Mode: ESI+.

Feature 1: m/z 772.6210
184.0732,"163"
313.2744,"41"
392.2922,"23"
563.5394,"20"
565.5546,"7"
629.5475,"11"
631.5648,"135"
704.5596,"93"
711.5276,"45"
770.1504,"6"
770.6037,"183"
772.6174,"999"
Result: Level 3: PC O-36:2 | C44H86NO7P | [M+H]+. tR 451 s.
Fragment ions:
- 772.6174 C44H87NO7P+ precursor
- 704.5596 C39H79NO7P+
- 631.5648 C41H75O4+
- 629.5475 C41H73O4+
- 563.5394 C37H71O3+
- 392.2922 C20H43NO4P+
- 313.2744 C19H37O3+
- 184.0732 C5H15NO4P+

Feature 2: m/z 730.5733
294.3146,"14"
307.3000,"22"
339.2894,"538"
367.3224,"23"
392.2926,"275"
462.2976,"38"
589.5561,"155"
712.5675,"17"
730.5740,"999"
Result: Ion formula C41H81NO7P+; adduct and structure open. Class: Glycerophospholipids. tR 459 s.
Fragment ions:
- 730.5740 C41H81NO7P+ precursor
- 589.5561 C39H73O3+
- 462.2976 C23H45NO6P+
- 392.2926 C20H43NO4P+
- 367.3224 C23H43O3+
- 339.2894 C21H39O3+
- 307.3000 C21H39O+

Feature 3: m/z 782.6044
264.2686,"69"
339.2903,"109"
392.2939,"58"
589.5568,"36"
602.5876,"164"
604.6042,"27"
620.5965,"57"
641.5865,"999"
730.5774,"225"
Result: Likely formula C45H84NO7P ([M+H]+, ion C45H85NO7P+). Class: Glycerophospholipids. tR 459 s.
Fragment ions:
- 730.5774 C41H81NO7P+
- 641.5865 C43H77O3+
- 620.5965 C40H78NO3+
- 602.5876 C40H76NO2+
- 339.2903 C21H39O3+
- 264.2686 C18H34N+

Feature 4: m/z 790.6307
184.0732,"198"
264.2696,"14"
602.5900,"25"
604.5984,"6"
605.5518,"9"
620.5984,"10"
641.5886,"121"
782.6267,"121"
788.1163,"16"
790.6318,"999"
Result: Fragments are those of a phosphatidylcholine. Mass fits PC 36:0, C44H88NO8P, as [M+H]+. tR 459 s.
Fragment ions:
- 790.6318 C44H89NO8P+ precursor
- 641.5886 C43H77O3+
- 620.5984 C40H78NO3+
- 605.5518 C39H73O4+
- 602.5900 C40H76NO2+
- 264.2696 C18H34N+
- 184.0732 C5H15NO4P+

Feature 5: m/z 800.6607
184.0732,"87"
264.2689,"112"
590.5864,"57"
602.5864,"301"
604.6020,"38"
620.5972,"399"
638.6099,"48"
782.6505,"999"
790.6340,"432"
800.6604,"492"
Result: Likely formula C46H89NO9 ([M+H]+, ion C46H90NO9+). Class: Fatty Acyls. tR 459 s.
Fragment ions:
- 800.6604 C46H90NO9+ precursor
- 782.6505 C46H88NO8+
- 638.6099 C40H80NO4+
- 620.5972 C40H78NO3+
- 602.5864 C40H76NO2+
- 590.5864 C39H76NO2+
- 264.2689 C18H34N+

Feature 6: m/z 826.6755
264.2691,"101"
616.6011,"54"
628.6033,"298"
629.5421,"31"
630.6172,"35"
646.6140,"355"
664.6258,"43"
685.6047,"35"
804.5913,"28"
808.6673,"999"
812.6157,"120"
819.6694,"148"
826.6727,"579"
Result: Likely formula C48H91NO9 ([M+H]+, ion C48H92NO9+). tR 460 s.
Fragment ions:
- 826.6727 C48H92NO9+ precursor
- 808.6673 C48H90NO8+
- 664.6258 C42H82NO4+
- 646.6140 C42H80NO3+
- 628.6033 C42H78NO2+
- 616.6011 C41H78NO2+
- 264.2691 C18H34N+

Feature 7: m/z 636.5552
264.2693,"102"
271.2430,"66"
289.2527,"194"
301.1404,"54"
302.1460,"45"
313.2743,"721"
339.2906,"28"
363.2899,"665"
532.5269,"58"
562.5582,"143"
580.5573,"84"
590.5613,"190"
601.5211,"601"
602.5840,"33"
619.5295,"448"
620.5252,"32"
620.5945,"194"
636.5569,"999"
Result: DG 16:0_20:3, C39H70O5, [M+NH4]+; diacylglycerol by its class-specific fragments. tR 462 s.
Fragment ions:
- 636.5569 C39H74NO5+ precursor
- 620.5252 C38H70NO5+
- 619.5295 C39H71O5+
- 601.5211 C39H69O4+
- 562.5582 C37H72NO2+
- 363.2899 C23H39O3+
- 313.2743 C19H37O3+
- 289.2527 C20H33O+
- 271.2430 C20H31+
- 264.2693 C18H34N+

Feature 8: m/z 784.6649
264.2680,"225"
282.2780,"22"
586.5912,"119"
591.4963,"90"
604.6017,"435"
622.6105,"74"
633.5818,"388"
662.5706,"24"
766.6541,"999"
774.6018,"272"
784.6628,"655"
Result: Ion formula C46H90NO8+; adduct and structure open. Class: Sphingolipids. tR 470 s.
Fragment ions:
- 784.6628 C46H90NO8+ precursor
- 766.6541 C46H88NO7+
- 633.5818 C41H77O4+
- 622.6105 C40H80NO3+
- 604.6017 C40H78NO2+
- 586.5912 C40H76NO+
- 264.2680 C18H34N+

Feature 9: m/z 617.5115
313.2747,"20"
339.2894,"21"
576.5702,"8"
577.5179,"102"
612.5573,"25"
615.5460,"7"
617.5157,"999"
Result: Ion formula probably C37H70NaO5+. tR 478 s.
Fragment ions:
- 617.5157 C37H70NaO5+ precursor
- 339.2894 C21H39O3+
- 313.2747 C19H37O3+

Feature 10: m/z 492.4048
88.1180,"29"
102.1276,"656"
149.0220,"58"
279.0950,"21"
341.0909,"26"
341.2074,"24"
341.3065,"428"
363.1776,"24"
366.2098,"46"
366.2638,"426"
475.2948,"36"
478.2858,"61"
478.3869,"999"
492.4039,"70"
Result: Ion formula C30H54NO4+; adduct and structure open. tR 483 s.
Fragment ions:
- 492.4039 C30H54NO4+ precursor
- 478.3869 C29H52NO4+
- 366.2638 C21H36NO4+
- 341.3065 C21H41O3+
- 102.1276 C6H16N+

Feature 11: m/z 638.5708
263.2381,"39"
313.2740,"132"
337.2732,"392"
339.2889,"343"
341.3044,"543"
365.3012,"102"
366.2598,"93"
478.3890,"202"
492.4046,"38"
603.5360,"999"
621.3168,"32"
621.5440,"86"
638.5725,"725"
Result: Lipid: DG 36:2 (C39H72O5, [M+NH4]+). tR 483 s.
Fragment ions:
- 638.5725 C39H76NO5+ precursor
- 621.5440 C39H73O5+
- 603.5360 C39H71O4+
- 341.3044 C21H41O3+
- 339.2889 C21H39O3+
- 337.2732 C21H37O3+
- 313.2740 C19H37O3+

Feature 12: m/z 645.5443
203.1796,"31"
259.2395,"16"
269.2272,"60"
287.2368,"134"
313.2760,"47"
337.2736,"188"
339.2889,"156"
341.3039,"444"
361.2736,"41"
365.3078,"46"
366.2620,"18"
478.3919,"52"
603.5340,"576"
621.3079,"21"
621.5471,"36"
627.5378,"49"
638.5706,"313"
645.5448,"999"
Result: Likely formula C41H72O5 ([M+H]+, ion C41H73O5+). Class: Glycerolipids. tR 483 s.
Fragment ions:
- 645.5448 C41H73O5+ precursor
- 627.5378 C41H71O4+
- 603.5340 C39H71O4+
- 361.2736 C23H37O3+
- 341.3039 C21H41O3+
- 339.2889 C21H39O3+
- 337.2736 C21H37O3+
- 287.2368 C20H31O+
- 269.2272 C20H29+
- 203.1796 C15H23+

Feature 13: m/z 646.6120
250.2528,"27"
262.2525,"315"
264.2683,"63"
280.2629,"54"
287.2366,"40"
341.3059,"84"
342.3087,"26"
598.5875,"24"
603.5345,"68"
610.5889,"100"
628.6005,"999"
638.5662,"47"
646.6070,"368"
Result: Ion formula C42H80NO3+; adduct and structure open. Class: Sphingolipids. tR 483 s.
Fragment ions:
- 646.6070 C42H80NO3+ precursor
- 628.6005 C42H78NO2+
- 341.3059 C21H41O3+
- 287.2366 C20H31O+
- 280.2629 C18H34NO+
- 264.2683 C18H34N+
- 262.2525 C18H32N+

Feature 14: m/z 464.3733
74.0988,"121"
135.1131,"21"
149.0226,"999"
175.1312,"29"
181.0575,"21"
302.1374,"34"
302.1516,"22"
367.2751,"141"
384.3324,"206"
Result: Ion formula C28H50NO4+; adduct and structure open. Class: Benzene and substituted derivatives. tR 492 s.
Chance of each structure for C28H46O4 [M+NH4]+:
- Didecyl phthalate, CCCCCCCCCCOC(=O)c1ccccc1C(=O)OCCCCCCCCCC, p=9%
- bis(2-propylheptyl) benzene-1,2-dicarboxylate, CCCCCC(CCC)COC(=O)c1ccccc1C(=O)OCC(CCC)CCCCC, p=3%
- none of these, p=88%
Fragment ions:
- 149.0226 C8H5O3+

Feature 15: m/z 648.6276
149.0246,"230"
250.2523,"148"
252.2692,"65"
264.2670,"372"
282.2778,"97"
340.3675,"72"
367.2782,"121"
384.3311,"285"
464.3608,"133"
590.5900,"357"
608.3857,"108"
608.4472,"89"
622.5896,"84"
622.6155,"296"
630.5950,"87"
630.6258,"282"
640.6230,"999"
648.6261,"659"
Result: Cer 42:2;O2, C42H81NO3, [M+H]+; ceramide by its class-specific fragments. tR 493 s.
Fragment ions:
- 648.6261 C42H82NO3+ precursor
- 622.6155 C40H80NO3+
- 590.5900 C39H76NO2+
- 282.2778 C18H36NO+
- 252.2692 C17H34N+
- 250.2523 C17H32N+

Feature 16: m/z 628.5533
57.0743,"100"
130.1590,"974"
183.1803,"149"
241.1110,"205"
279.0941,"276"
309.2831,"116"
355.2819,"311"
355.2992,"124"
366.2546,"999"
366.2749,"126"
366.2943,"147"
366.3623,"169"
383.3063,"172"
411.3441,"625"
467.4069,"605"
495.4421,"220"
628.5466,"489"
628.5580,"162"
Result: Precursor ion composition C37H74NO6+; no structure assigned. tR 495 s.
Fragment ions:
- 628.5580 C37H74NO6+ precursor
- 628.5466 C37H74NO6+ precursor
- 495.4421 C31H59O4+
- 130.1590 C8H20N+

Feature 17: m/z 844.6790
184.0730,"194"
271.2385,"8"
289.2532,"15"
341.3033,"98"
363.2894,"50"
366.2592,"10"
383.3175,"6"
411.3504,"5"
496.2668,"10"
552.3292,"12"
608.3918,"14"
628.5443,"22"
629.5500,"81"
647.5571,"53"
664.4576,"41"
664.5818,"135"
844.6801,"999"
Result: phosphatidylcholine; PC 40:1; C48H94NO8P; [M+H]+. tR 496 s.
Fragment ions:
- 844.6801 C48H95NO8P+ precursor
- 664.5818 C41H79NO3P+
- 628.5443 C37H75NO4P+
- 363.2894 C23H39O3+
- 289.2532 C20H33O+
- 184.0730 C5H15NO4P+

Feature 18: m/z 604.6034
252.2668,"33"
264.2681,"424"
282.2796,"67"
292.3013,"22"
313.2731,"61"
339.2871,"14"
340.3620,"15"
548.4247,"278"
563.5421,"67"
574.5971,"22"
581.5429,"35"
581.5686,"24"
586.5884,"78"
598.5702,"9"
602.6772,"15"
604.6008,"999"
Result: Precursor ion composition C40H78NO2+; no structure assigned. tR 505 s.
Fragment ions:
- 604.6008 C40H78NO2+ precursor
- 292.3013 C20H38N+
- 282.2796 C18H36NO+
- 264.2681 C18H34N+

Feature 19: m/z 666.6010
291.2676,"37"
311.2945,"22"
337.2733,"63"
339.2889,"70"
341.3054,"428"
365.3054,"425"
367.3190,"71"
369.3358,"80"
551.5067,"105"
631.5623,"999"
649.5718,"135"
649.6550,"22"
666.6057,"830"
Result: Head-group and chain ions give diacylglycerol: DG 18:0_20:2, C41H76O5, [M+NH4]+. Double-bond positions are not determined. tR 511 s.
Fragment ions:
- 666.6057 C41H80NO5+ precursor
- 369.3358 C23H45O3+
- 367.3190 C23H43O3+
- 365.3054 C23H41O3+
- 341.3054 C21H41O3+
- 339.2889 C21H39O3+
- 337.2733 C21H37O3+

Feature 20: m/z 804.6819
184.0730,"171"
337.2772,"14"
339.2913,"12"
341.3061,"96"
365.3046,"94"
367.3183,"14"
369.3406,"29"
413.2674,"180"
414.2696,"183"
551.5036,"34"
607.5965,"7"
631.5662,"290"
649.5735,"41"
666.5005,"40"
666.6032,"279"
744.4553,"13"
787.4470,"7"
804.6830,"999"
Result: [M+H]+ of PC O-38:0, C46H94NO7P (rule-based lipid annotation). tR 511 s.
Fragment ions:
- 804.6830 C46H95NO7P+ precursor
- 551.5036 C35H67O4+
- 365.3046 C23H41O3+
- 341.3061 C21H41O3+
- 339.2913 C21H39O3+
- 184.0730 C5H15NO4P+

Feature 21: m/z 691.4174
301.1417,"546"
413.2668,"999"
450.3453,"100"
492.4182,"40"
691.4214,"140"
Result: Ion formula C40H60NaO8+; adduct and structure open. tR 516 s.
Fragment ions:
- 691.4214 C40H60NaO8+ precursor
- 450.3453 C29H47NaO2+•
- 301.1417 C16H22NaO4+

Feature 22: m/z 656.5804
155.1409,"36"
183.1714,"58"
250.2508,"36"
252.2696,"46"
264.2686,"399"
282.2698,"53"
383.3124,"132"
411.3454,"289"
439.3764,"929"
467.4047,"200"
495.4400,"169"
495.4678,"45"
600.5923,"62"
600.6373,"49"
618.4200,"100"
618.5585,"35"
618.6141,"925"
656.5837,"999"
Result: Ion formula C39H78NO6+; adduct and structure open. Class: Glycerolipids. tR 518 s.
Fragment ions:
- 656.5837 C39H78NO6+ precursor
- 600.5923 C37H78NO4+
- 495.4400 C31H59O4+
- 439.3764 C27H51O4+
- 411.3454 C25H47O4+
- 264.2686 C18H34N+
- 252.2696 C17H34N+

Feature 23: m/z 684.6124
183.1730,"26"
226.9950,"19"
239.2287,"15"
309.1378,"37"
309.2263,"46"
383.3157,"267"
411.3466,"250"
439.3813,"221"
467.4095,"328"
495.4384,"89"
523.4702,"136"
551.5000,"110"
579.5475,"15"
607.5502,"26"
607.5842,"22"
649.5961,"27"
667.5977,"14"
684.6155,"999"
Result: [M+NH4]+ of TG 38:0, C41H78O6 (rule-based lipid annotation). tR 546 s.
Fragment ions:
- 684.6155 C41H82NO6+ precursor
- 523.4702 C33H63O4+
- 495.4384 C31H59O4+
- 467.4095 C29H55O4+
- 411.3466 C25H47O4+
- 383.3157 C23H43O4+
- 309.2263 C15H33O6+

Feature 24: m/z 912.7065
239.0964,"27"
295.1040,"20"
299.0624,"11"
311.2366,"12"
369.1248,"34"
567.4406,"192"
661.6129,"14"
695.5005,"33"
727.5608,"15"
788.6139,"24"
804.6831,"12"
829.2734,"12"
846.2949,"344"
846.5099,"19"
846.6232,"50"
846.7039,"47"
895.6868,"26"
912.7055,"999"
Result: [M+NH4]+ of TG 56:12, C59H90O6 (rule-based lipid annotation). Sum composition; the individual chains are not resolved. tR 563 s.
Fragment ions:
- 912.7055 C59H94NO6+ precursor
- 895.6868 C59H91O6+
- 695.5005 C47H67O4+
- 661.6129 C43H81O4+
- 567.4406 C37H59O4+

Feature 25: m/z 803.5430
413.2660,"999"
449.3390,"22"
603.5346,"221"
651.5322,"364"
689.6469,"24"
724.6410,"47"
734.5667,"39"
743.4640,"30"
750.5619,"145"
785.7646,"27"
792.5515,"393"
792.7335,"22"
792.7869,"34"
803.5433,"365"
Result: Ion formula C48H76NaO8+; adduct and structure open. tR 577 s.
Fragment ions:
- 803.5433 C48H76NaO8+ precursor
- 413.2660 C24H38NaO4+

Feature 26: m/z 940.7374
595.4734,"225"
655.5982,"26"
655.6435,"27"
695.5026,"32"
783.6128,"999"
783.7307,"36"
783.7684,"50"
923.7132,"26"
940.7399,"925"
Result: Ion formula C61H98NO6+; adduct and structure open. Class: Glycerolipids. tR 581 s.
Fragment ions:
- 940.7399 C61H98NO6+ precursor
- 783.6128 C52H81NO4+•
- 595.4734 C39H63O4+

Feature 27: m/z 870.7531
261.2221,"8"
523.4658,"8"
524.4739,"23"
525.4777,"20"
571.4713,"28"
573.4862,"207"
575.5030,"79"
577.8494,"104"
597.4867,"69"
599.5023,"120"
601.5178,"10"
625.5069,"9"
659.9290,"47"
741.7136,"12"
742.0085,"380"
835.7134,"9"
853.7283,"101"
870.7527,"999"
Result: [M+NH4]+ of TG 52:5, C55H96O6 (rule-based lipid annotation). Only the total of carbons and double bonds is known. tR 599 s.
Fragment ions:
- 870.7527 C55H100NO6+ precursor
- 853.7283 C55H97O6+
- 599.5023 C39H67O4+
- 597.4867 C39H65O4+
- 575.5030 C37H67O4+
- 573.4862 C37H65O4+
- 571.4713 C37H63O4+

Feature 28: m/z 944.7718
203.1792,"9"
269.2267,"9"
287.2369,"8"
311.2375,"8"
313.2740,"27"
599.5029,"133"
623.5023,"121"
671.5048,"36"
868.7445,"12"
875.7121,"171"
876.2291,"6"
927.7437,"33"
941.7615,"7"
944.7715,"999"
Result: Level 3: TG 58:10 | C61H98O6 | [M+NH4]+. tR 602 s.
Fragment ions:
- 944.7715 C61H102NO6+ precursor
- 927.7437 C61H99O6+
- 875.7121 C57H95O6+
- 868.7445 C55H98NO6+
- 671.5048 C45H67O4+
- 623.5023 C41H67O4+
- 599.5029 C39H67O4+
- 313.2740 C19H37O3+
- 311.2375 C22H31O+
- 287.2369 C20H31O+
- 269.2267 C20H29+
- 203.1792 C15H23+

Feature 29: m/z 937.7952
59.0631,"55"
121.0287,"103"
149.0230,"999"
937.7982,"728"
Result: Ion formula C59H105N2O6+; adduct and structure open. This ion alone may not settle the call. tR 617 s.
Fragment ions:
- 937.7982 C59H105N2O6+ precursor
- 149.0230 C8H5O3+
- 121.0287 C7H5O2+

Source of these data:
Sample origin: Mus musculus
Material: retinal tissue
Genotype: Abca1/Abcg1 double knockout, cone specific
Time: 1 year old
Project: Metabolomics Workbench ST000682 - GNPS - Retinal tissue knockout to study efflux of cholesterol (AGCA1/G1 double KO - TY and LysM cre) - part II
Tags: Metabolomics Workbench, ST000682, MS analysis
